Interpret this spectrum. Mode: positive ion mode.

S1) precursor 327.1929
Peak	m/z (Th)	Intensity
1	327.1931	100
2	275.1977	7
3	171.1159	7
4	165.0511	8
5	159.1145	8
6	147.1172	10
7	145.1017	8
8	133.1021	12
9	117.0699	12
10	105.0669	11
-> Ion C19H28NaO3+, likely [M+Na]+ of C19H28O3; structure open. Likely class: Steroids and steroid derivatives. Estimated probability 0.98. Elutes at 4.7 min.
Candidates for C19H28O3 [M+Na]+, with the chance of each: 19-Hydroxytestosterone, CC12CCC3C(CCC4=CC(=O)CCC43CO)C1CCC2O (0.39); 15-Hydroxytestosterone, CC12CCC(=O)C=C1CCC1C2CCC2(C)C(O)CC(O)C12 (0.10); 7a hydroxy dhea, CC12CCC3C(C(O)C=C4CC(O)CCC43C)C1CCC2=O (0.09); other (0.42)
Peak assignments: m/z 117.0699 C9H9+; m/z 133.1021 C10H13+; m/z 145.1017 C11H13+; m/z 147.1172 C11H15+; m/z 165.0511 C7H10NaO3+; m/z 171.1159 C13H15+; m/z 327.1931 C19H28NaO3+ (precursor)

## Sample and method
Sample origin: Cyanobacteria
Acquired on: maXis
Project: Cyanobacteria Plate 32 33 34
Repository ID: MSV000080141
